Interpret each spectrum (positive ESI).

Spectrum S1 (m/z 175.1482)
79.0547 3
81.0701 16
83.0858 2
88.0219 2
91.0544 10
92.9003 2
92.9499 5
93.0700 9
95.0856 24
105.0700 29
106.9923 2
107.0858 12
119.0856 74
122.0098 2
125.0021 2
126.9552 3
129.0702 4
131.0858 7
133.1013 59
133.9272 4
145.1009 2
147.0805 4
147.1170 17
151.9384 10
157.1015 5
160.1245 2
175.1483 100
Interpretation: The ion is C13H19+. RT = 7.8 min.
Assigned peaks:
- m/z 81.0701 C6H9+ loss of C7H10
- m/z 91.0544 C7H7+ loss of C6H12
- m/z 93.0700 C7H9+ loss of C6H10
- m/z 95.0856 C7H11+ loss of C6H8
- m/z 105.0700 C8H9+ loss of C5H10
- m/z 107.0858 C8H11+ loss of C5H8
- m/z 119.0856 C9H11+ loss of C4H8
- m/z 131.0858 C10H11+ loss of C3H8
- m/z 133.1013 C10H13+ loss of C3H6
- m/z 147.1170 C11H15+ loss of C2H4
- m/z 175.1483 C13H19+ precursor
Possible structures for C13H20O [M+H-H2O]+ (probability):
- 2,5,5-trimethyl-1,3,6,7-tetrahydronaphthalen-2-ol, CC1(O)CC=C2C(=CCCC2(C)C)C1 0.12
- CC1=CC2=CC(O)CC(C)(C)C2CC1 (in silico) 0.03
- something else 0.85

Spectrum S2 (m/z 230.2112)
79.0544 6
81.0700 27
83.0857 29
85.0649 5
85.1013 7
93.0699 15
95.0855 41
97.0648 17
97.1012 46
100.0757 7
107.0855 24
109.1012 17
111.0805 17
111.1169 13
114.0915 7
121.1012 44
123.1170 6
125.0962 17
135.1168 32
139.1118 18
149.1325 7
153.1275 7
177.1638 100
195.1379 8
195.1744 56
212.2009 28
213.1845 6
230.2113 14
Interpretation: The ion is C13H28NO2+. Likely class: Fatty Acyls. RT = 7.6 min.
Assigned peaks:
- m/z 79.0544 C6H7+
- m/z 81.0700 C6H9+
- m/z 83.0857 C6H11+
- m/z 85.0649 C5H9O+
- m/z 85.1013 C6H13+
- m/z 93.0699 C7H9+
- m/z 95.0855 C7H11+
- m/z 97.0648 C6H9O+
- m/z 97.1012 C7H13+
- m/z 100.0757 C5H10NO+
- m/z 107.0855 C8H11+
- m/z 109.1012 C8H13+
- m/z 111.0805 C7H11O+
- m/z 111.1169 C8H15+
- m/z 114.0915 C6H12NO+
- m/z 121.1012 C9H13+
- m/z 123.1170 C9H15+
- m/z 125.0962 C8H13O+
- m/z 135.1168 C10H15+ loss of C3H13NO2
- m/z 149.1325 C11H17+ loss of C2H11NO2
- m/z 153.1275 C10H17O+ loss of C3H11NO
- m/z 177.1638 C13H21+ loss of 2 H2O + NH3
- m/z 195.1744 C13H23O+ loss of H2O + NH3
- m/z 212.2009 C13H26NO+ loss of H2O
- m/z 213.1845 C13H25O2+ loss of NH3
- m/z 230.2113 C13H28NO2+ precursor

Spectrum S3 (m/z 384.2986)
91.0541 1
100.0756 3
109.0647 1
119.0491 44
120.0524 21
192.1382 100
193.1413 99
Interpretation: Unknown. RT = 8.0 min

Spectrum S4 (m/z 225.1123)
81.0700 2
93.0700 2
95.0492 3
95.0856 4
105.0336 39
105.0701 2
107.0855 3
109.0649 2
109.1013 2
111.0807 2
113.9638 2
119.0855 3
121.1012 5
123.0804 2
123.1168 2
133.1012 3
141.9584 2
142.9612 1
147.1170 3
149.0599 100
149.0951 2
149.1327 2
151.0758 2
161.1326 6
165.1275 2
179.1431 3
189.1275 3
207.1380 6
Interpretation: Ion C12H17O4+, likely [M+H]+ of C12H16O4; structure open. RT = 7.8 min.
Assigned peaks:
- m/z 105.0336 C7H5O+
- m/z 121.1012 C9H13+
- m/z 149.0599 C9H9O2+ loss of C3H8O2
Possible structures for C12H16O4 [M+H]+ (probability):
- 2-(2-methoxyethoxy)ethyl benzoate, COCCOCCOC(=O)c1ccccc1 0.48
- something else 0.52

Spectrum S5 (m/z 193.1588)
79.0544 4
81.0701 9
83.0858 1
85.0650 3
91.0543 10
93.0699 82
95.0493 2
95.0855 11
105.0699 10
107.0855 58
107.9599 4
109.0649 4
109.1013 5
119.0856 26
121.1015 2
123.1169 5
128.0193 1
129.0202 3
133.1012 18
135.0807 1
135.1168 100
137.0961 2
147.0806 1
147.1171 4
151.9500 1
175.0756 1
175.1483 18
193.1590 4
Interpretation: Ion C13H21O+, likely [M+H]+ of C13H20O; structure open. RT = 7.8 min.
Assigned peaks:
- m/z 79.0544 C6H7+
- m/z 81.0701 C6H9+
- m/z 91.0543 C7H7+
- m/z 93.0699 C7H9+
- m/z 95.0855 C7H11+ loss of C6H10O
- m/z 105.0699 C8H9+ loss of C5H12O
- m/z 107.0855 C8H11+ loss of C5H10O
- m/z 109.0649 C7H9O+ loss of C6H12
- m/z 109.1013 C8H13+ loss of C5H8O
- m/z 119.0856 C9H11+ loss of C4H10O
- m/z 123.1169 C9H15+ loss of C4H6O
- m/z 133.1012 C10H13+ loss of C3H8O
- m/z 135.1168 C10H15+ loss of C3H6O
- m/z 147.1171 C11H15+ loss of C2H6O
- m/z 175.1483 C13H19+ loss of H2O
- m/z 193.1590 C13H21O+ precursor
Possible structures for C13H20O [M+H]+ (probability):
- Ionone, CC(=O)C=CC1C(C)=CCCC1(C)C 0.05
- 1-(3-methyl-6-prop-1-en-2-ylcyclohex-2-en-1-yl)propan-2-one, C=C(C)C1CCC(C)=CC1CC(C)=O 0.05
- pseudoionone, CC(=O)C=CC=C(C)CCC=C(C)C 0.04
- something else 0.86

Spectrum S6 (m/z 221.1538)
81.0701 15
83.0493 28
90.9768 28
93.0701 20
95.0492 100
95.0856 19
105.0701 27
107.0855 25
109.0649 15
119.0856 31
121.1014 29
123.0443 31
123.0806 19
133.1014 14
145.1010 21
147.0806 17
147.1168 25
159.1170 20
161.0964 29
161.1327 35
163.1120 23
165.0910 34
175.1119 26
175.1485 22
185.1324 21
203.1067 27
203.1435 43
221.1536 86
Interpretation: The ion is C14H21O2+. RT = 7.9 min.
Assigned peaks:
- m/z 81.0701 C6H9+
- m/z 83.0493 C5H7O+
- m/z 93.0701 C7H9+
- m/z 95.0492 C6H7O+
- m/z 95.0856 C7H11+
- m/z 105.0701 C8H9+
- m/z 107.0855 C8H11+
- m/z 109.0649 C7H9O+
- m/z 119.0856 C9H11+
- m/z 121.1014 C9H13+
- m/z 123.0443 C7H7O2+ loss of C7H14
- m/z 123.0806 C8H11O+ loss of C6H10O
- m/z 133.1014 C10H13+ loss of C4H8O2
- m/z 145.1010 C11H13+ loss of C3H8O2
- m/z 147.0806 C10H11O+ loss of C4H10O
- m/z 147.1168 C11H15+ loss of C3H6O2
- m/z 159.1170 C12H15+ loss of C2H6O2
- m/z 161.0964 C11H13O+ loss of C3H8O
- m/z 161.1327 C12H17+ loss of C2H4O2
- m/z 163.1120 C11H15O+ loss of C3H6O
- m/z 165.0910 C10H13O2+ loss of C4H8
- m/z 175.1119 C12H15O+ loss of C2H6O
- m/z 175.1485 C13H19+ loss of CH2O2
- m/z 185.1324 C14H17+ loss of 2 H2O
- m/z 203.1435 C14H19O+ loss of H2O
- m/z 221.1536 C14H21O2+ precursor

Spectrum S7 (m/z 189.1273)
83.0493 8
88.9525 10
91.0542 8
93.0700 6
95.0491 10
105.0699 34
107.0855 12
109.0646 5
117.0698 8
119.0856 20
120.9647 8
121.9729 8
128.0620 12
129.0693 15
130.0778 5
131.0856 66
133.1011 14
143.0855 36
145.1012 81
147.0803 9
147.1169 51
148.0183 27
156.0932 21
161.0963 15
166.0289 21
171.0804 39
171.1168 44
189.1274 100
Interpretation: The ion is C13H17O+. RT = 7.7 min.
Assigned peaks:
- m/z 83.0493 C5H7O+
- m/z 91.0542 C7H7+ loss of C6H10O
- m/z 93.0700 C7H9+ loss of C6H8O
- m/z 95.0491 C6H7O+ loss of C7H10
- m/z 105.0699 C8H9+ loss of C5H8O
- m/z 107.0855 C8H11+ loss of C5H6O
- m/z 109.0646 C7H9O+ loss of C6H8
- m/z 117.0698 C9H9+ loss of C4H8O
- m/z 119.0856 C9H11+ loss of C4H6O
- m/z 128.0620 C10H8+•
- m/z 129.0693 C10H9+ loss of C3H8O
- m/z 131.0856 C10H11+ loss of C3H6O
- m/z 133.1011 C10H13+ loss of C3H4O
- m/z 143.0855 C11H11+ loss of C2H6O
- m/z 145.1012 C11H13+ loss of C2H4O
- m/z 147.0803 C10H11O+ loss of C3H6
- m/z 147.1169 C11H15+ loss of C2H2O
- m/z 156.0932 C12H12+•
- m/z 161.0963 C11H13O+ loss of C2H4
- m/z 171.1168 C13H15+ loss of H2O
- m/z 189.1274 C13H17O+ precursor

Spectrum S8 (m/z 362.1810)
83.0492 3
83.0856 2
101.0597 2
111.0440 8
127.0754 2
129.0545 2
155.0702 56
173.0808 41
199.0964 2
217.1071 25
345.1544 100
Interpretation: Ion C16H28NO8+, likely [M+NH4]+ of C16H24O8; structure open. Likely class: Carboxylic acids and derivatives. RT = 7.6 min.
Assigned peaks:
- m/z 111.0440 C6H7O2+
- m/z 155.0702 C8H11O3+
- m/z 173.0808 C8H13O4+
- m/z 217.1071 C10H17O5+
- m/z 345.1544 C16H25O8+ loss of NH3
Possible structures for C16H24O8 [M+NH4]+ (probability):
- 1,4,11,14-tetraoxacycloicosane-5,10,15,20-tetrone, O=C1CCCCC(=O)OCCOC(=O)CCCCC(=O)OCCO1 0.44
- 1,6,11,16-tetraoxacycloicosane-2,5,12,15-tetrone, O=C1CCC(=O)OCCCCOC(=O)CCC(=O)OCCCCO1 0.03
- something else 0.53

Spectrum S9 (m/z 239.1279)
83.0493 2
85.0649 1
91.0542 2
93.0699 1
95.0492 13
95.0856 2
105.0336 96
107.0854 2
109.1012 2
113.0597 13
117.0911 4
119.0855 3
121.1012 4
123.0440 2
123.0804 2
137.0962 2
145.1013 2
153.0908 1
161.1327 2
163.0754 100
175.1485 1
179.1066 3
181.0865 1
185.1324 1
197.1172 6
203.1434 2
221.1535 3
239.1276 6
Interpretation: Ion C13H19O4+, likely [M+H]+ of C13H18O4; structure open. Likely class: Benzene and substituted derivatives. RT = 7.7 min.
Assigned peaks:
- m/z 95.0492 C6H7O+
- m/z 105.0336 C7H5O+
- m/z 113.0597 C6H9O2+
- m/z 121.1012 C9H13+
- m/z 163.0754 C10H11O2+ loss of C3H8O2
- m/z 197.1172 C11H17O3+ loss of C2H2O
- m/z 239.1276 C13H19O4+ precursor

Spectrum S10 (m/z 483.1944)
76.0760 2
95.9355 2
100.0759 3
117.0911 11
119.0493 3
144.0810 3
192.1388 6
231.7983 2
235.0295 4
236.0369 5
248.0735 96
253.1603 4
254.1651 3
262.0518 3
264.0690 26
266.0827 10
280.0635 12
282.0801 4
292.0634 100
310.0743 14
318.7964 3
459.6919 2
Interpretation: No annotation. RT = 8.0 min

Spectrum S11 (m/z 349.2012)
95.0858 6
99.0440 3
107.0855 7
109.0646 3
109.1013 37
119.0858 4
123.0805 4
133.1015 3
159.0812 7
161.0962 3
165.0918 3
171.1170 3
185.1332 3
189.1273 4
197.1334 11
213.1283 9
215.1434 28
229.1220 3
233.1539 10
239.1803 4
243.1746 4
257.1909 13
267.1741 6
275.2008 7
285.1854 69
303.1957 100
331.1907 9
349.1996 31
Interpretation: Ion C20H29O5+, likely [M+H]+ of C20H28O5; structure open. RT = 7.9 min.
Assigned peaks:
- m/z 95.0858 C7H11+
- m/z 107.0855 C8H11+
- m/z 109.1013 C8H13+
- m/z 119.0858 C9H11+
- m/z 159.0812 C11H11O+
- m/z 189.1273 C13H17O+
- m/z 197.1334 C15H17+
- m/z 213.1283 C15H17O+
- m/z 215.1434 C15H19O+
- m/z 233.1539 C15H21O2+
- m/z 239.1803 C18H23+
- m/z 257.1909 C18H25O+ loss of C2H4O4
- m/z 267.1741 C19H23O+ loss of CH6O4
- m/z 275.2008 C18H27O2+ loss of C2H2O3
- m/z 285.1854 C19H25O2+ loss of CH2O2 + H2O
- m/z 303.1957 C19H27O3+ loss of CH2O2
- m/z 331.1907 C20H27O4+ loss of H2O
- m/z 349.1996 C20H29O5+ precursor

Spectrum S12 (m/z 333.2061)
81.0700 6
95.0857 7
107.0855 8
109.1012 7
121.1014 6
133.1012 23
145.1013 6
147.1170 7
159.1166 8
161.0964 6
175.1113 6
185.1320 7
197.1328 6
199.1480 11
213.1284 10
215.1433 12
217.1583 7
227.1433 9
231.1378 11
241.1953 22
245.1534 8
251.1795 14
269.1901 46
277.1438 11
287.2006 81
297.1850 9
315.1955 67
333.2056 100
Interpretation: Ion C20H29O4+, likely [M+H]+ of C20H28O4; structure open. RT = 7.8 min.
Assigned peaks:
- m/z 81.0700 C6H9+
- m/z 95.0857 C7H11+
- m/z 107.0855 C8H11+
- m/z 109.1012 C8H13+
- m/z 121.1014 C9H13+
- m/z 133.1012 C10H13+
- m/z 145.1013 C11H13+
- m/z 147.1170 C11H15+
- m/z 159.1166 C12H15+
- m/z 161.0964 C11H13O+
- m/z 175.1113 C12H15O+
- m/z 185.1320 C14H17+
- m/z 197.1328 C15H17+
- m/z 199.1480 C15H19+
- m/z 213.1284 C15H17O+
- m/z 215.1433 C15H19O+
- m/z 217.1583 C15H21O+
- m/z 227.1433 C16H19O+
- m/z 231.1378 C15H19O2+
- m/z 241.1953 C18H25+ loss of C2H4O4
- m/z 245.1534 C16H21O2+ loss of C4H8O2
- m/z 251.1795 C19H23+ loss of CH6O4
- m/z 269.1901 C19H25O+ loss of CH2O2 + H2O
- m/z 277.1438 C16H21O4+ loss of C4H8
- m/z 287.2006 C19H27O2+ loss of CH2O2
- m/z 297.1850 C20H25O2+ loss of 2 H2O
- m/z 315.1955 C20H27O3+ loss of H2O
- m/z 333.2056 C20H29O4+ precursor

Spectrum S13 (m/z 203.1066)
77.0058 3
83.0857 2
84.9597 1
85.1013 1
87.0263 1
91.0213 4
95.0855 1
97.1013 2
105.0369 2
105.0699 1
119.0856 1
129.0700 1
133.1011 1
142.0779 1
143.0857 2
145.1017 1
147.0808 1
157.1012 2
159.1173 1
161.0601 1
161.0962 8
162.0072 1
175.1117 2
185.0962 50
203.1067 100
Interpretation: The ion is C13H15O2+. RT = 7.7 min.
Assigned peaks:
- m/z 83.0857 C6H11+
- m/z 157.1012 C12H13+ loss of CH2O2
- m/z 161.0962 C11H13O+ loss of C2H2O
- m/z 185.0962 C13H13O+ loss of H2O
- m/z 203.1067 C13H15O2+ precursor

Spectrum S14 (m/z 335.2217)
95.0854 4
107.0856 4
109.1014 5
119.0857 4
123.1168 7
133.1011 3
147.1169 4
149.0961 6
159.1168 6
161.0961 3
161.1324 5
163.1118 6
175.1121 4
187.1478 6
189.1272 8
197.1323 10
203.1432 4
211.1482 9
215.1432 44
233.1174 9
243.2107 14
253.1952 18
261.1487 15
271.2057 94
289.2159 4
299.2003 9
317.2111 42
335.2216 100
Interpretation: The ion is C20H31O4+. RT = 7.6 min.
Assigned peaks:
- m/z 107.0856 C8H11+
- m/z 109.1014 C8H13+
- m/z 123.1168 C9H15+
- m/z 147.1169 C11H15+
- m/z 149.0961 C10H13O+
- m/z 159.1168 C12H15+
- m/z 161.1324 C12H17+
- m/z 163.1118 C11H15O+
- m/z 175.1121 C12H15O+
- m/z 187.1478 C14H19+
- m/z 189.1272 C13H17O+
- m/z 203.1432 C14H19O+
- m/z 215.1432 C15H19O+
- m/z 233.1174 C14H17O3+
- m/z 243.2107 C18H27+ loss of C2H4O4
- m/z 253.1952 C19H25+ loss of CH6O4
- m/z 261.1487 C16H21O3+ loss of C4H10O
- m/z 271.2057 C19H27O+ loss of CH2O2 + H2O
- m/z 289.2159 C19H29O2+ loss of CH2O2
- m/z 299.2003 C20H27O2+ loss of 2 H2O
- m/z 317.2111 C20H29O3+ loss of H2O
- m/z 335.2216 C20H31O4+ precursor

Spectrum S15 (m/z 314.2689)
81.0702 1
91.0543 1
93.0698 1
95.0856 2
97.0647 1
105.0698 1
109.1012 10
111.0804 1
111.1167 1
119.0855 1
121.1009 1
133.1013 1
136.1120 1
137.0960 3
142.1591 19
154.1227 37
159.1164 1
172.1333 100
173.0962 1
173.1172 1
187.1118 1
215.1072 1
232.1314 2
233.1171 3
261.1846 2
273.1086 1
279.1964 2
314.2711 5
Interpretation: The ion is C18H36NO3+. RT = 7.7 min.
Assigned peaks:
- m/z 109.1012 C8H13+
- m/z 142.1591 C9H20N+
- m/z 154.1227 C9H16NO+
- m/z 172.1333 C9H18NO2+
- m/z 314.2711 C18H36NO3+ precursor

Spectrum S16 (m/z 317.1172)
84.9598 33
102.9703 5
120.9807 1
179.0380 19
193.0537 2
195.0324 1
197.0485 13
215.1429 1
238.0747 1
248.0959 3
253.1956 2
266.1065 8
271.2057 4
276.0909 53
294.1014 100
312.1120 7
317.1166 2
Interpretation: No confident match or formula. RT = 7.9 min

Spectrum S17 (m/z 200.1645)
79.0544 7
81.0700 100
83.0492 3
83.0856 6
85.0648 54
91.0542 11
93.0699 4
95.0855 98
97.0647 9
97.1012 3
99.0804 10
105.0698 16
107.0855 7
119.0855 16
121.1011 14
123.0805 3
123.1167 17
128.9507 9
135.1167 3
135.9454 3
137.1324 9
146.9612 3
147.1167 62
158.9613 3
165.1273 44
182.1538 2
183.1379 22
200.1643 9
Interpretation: The ion is C11H22NO2+. RT = 7.7 min.
Assigned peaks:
- m/z 79.0544 C6H7+
- m/z 81.0700 C6H9+
- m/z 83.0856 C6H11+
- m/z 85.0648 C5H9O+
- m/z 91.0542 C7H7+
- m/z 93.0699 C7H9+
- m/z 95.0855 C7H11+
- m/z 97.0647 C6H9O+
- m/z 99.0804 C6H11O+
- m/z 105.0698 C8H9+ loss of C3H13NO2
- m/z 107.0855 C8H11+ loss of C3H11NO2
- m/z 119.0855 C9H11+ loss of C2H11NO2
- m/z 121.1011 C9H13+ loss of C2H9NO2
- m/z 123.1167 C9H15+ loss of C2H7NO2
- m/z 137.1324 C10H17+ loss of CH5NO2
- m/z 147.1167 C11H15+ loss of 2 H2O + NH3
- m/z 165.1273 C11H17O+ loss of H2O + NH3
- m/z 183.1379 C11H19O2+ loss of NH3
- m/z 200.1643 C11H22NO2+ precursor

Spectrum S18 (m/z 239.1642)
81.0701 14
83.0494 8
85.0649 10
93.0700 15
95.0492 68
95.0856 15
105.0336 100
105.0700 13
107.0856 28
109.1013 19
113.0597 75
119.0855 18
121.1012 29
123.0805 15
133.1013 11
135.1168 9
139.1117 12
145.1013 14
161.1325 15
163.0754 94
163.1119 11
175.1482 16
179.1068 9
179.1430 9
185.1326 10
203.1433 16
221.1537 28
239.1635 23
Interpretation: Ion C14H23O3+, likely [M+H]+ of C14H22O3; structure open. RT = 7.8 min.
Assigned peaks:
- m/z 81.0701 C6H9+
- m/z 83.0494 C5H7O+
- m/z 85.0649 C5H9O+
- m/z 93.0700 C7H9+
- m/z 95.0492 C6H7O+
- m/z 95.0856 C7H11+
- m/z 105.0336 C7H5O+
- m/z 105.0700 C8H9+
- m/z 107.0856 C8H11+
- m/z 109.1013 C8H13+
- m/z 113.0597 C6H9O2+
- m/z 119.0855 C9H11+
- m/z 121.1012 C9H13+
- m/z 123.0805 C8H11O+
- m/z 133.1013 C10H13+
- m/z 135.1168 C10H15+
- m/z 139.1117 C9H15O+
- m/z 145.1013 C11H13+ loss of C3H10O3
- m/z 161.1325 C12H17+ loss of C2H6O3
- m/z 163.1119 C11H15O+ loss of C3H8O2
- m/z 175.1482 C13H19+ loss of CH2O2 + H2O
- m/z 179.1068 C11H15O2+ loss of C3H8O
- m/z 179.1430 C12H19O+ loss of C2H4O2
- m/z 185.1326 C14H17+ loss of 3 H2O
- m/z 203.1433 C14H19O+ loss of 2 H2O
- m/z 221.1537 C14H21O2+ loss of H2O
- m/z 239.1635 C14H23O3+ precursor

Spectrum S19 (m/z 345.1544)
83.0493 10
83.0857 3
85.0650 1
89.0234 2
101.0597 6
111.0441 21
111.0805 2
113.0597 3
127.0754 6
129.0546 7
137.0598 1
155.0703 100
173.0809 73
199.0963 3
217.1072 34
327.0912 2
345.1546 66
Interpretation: The ion is C16H25O8+. RT = 7.7 min.
Assigned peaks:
- m/z 83.0493 C5H7O+
- m/z 101.0597 C5H9O2+
- m/z 111.0441 C6H7O2+
- m/z 127.0754 C7H11O2+
- m/z 129.0546 C6H9O3+
- m/z 155.0703 C8H11O3+
- m/z 173.0809 C8H13O4+
- m/z 217.1072 C10H17O5+
- m/z 345.1546 C16H25O8+ precursor

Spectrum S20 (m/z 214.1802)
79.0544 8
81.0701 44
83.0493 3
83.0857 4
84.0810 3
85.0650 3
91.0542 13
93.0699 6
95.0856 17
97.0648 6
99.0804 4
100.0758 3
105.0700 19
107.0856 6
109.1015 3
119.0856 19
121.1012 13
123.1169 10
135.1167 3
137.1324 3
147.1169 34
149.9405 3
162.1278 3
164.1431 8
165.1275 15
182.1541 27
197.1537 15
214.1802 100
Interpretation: The ion is C12H24NO2+. RT = 7.7 min.
Assigned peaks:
- m/z 79.0544 C6H7+
- m/z 81.0701 C6H9+
- m/z 83.0493 C5H7O+
- m/z 83.0857 C6H11+
- m/z 84.0810 C5H10N+
- m/z 85.0650 C5H9O+
- m/z 91.0542 C7H7+
- m/z 93.0699 C7H9+
- m/z 95.0856 C7H11+
- m/z 97.0648 C6H9O+
- m/z 99.0804 C6H11O+
- m/z 100.0758 C5H10NO+
- m/z 105.0700 C8H9+
- m/z 107.0856 C8H11+
- m/z 109.1015 C8H13+
- m/z 119.0856 C9H11+ loss of C3H13NO2
- m/z 121.1012 C9H13+ loss of C3H11NO2
- m/z 123.1169 C9H15+ loss of C3H9NO2
- m/z 135.1167 C10H15+ loss of C2H9NO2
- m/z 137.1324 C10H17+ loss of C2H7NO2
- m/z 147.1169 C11H15+ loss of CH9NO2
- m/z 162.1278 C11H16N+ loss of CH8O2
- m/z 164.1431 C11H18N+ loss of CH6O2
- m/z 165.1275 C11H17O+ loss of CH7NO
- m/z 182.1541 C11H20NO+ loss of CH4O
- m/z 197.1537 C12H21O2+ loss of NH3
- m/z 214.1802 C12H24NO2+ precursor

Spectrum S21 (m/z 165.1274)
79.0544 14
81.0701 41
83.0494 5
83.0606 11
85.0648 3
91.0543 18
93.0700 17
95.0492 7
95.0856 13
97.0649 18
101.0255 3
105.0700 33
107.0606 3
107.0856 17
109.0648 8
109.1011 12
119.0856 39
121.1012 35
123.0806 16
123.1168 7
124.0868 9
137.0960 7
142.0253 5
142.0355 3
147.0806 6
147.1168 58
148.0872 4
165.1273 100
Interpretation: The ion is C11H17O+. Likely class: Organooxygen compounds. RT = 7.8 min.
Assigned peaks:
- m/z 79.0544 C6H7+ loss of C5H10O
- m/z 81.0701 C6H9+ loss of C5H8O
- m/z 83.0494 C5H7O+ loss of C6H10
- m/z 91.0543 C7H7+ loss of C4H10O
- m/z 93.0700 C7H9+ loss of C4H8O
- m/z 95.0492 C6H7O+ loss of C5H10
- m/z 95.0856 C7H11+ loss of C4H6O
- m/z 97.0649 C6H9O+ loss of C5H8
- m/z 105.0700 C8H9+ loss of C3H8O
- m/z 107.0856 C8H11+ loss of C3H6O
- m/z 109.0648 C7H9O+ loss of C4H8
- m/z 109.1011 C8H13+ loss of C3H4O
- m/z 119.0856 C9H11+ loss of C2H6O
- m/z 121.1012 C9H13+ loss of C2H4O
- m/z 123.0806 C8H11O+ loss of C3H6
- m/z 123.1168 C9H15+ loss of C2H2O
- m/z 137.0960 C9H13O+ loss of C2H4
- m/z 147.1168 C11H15+ loss of H2O
- m/z 165.1273 C11H17O+ precursor

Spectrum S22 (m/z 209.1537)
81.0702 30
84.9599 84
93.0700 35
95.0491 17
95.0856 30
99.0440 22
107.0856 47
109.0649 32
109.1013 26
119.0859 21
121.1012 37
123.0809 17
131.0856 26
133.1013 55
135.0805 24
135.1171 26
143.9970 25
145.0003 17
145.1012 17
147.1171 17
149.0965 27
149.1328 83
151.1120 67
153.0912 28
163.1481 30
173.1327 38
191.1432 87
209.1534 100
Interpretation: The ion is C13H21O2+. RT = 7.9 min.
Assigned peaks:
- m/z 81.0702 C6H9+
- m/z 93.0700 C7H9+
- m/z 95.0491 C6H7O+
- m/z 95.0856 C7H11+
- m/z 99.0440 C5H7O2+
- m/z 107.0856 C8H11+
- m/z 109.0649 C7H9O+
- m/z 109.1013 C8H13+
- m/z 119.0859 C9H11+ loss of C4H10O2
- m/z 121.1012 C9H13+ loss of C4H8O2
- m/z 123.0809 C8H11O+ loss of C5H10O
- m/z 131.0856 C10H11+ loss of C3H10O2
- m/z 133.1013 C10H13+ loss of C3H8O2
- m/z 135.0805 C9H11O+ loss of C4H10O
- m/z 135.1171 C10H15+ loss of C3H6O2
- m/z 145.1012 C11H13+ loss of C2H8O2
- m/z 147.1171 C11H15+ loss of C2H6O2
- m/z 149.0965 C10H13O+ loss of C3H8O
- m/z 149.1328 C11H17+ loss of C2H4O2
- m/z 151.1120 C10H15O+ loss of C3H6O
- m/z 153.0912 C9H13O2+ loss of C4H8
- m/z 163.1481 C12H19+ loss of CH2O2
- m/z 173.1327 C13H17+ loss of 2 H2O
- m/z 191.1432 C13H19O+ loss of H2O
- m/z 209.1534 C13H21O2+ precursor

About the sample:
Source given for the study: environmental samples
MS platform: Q Exactive
Study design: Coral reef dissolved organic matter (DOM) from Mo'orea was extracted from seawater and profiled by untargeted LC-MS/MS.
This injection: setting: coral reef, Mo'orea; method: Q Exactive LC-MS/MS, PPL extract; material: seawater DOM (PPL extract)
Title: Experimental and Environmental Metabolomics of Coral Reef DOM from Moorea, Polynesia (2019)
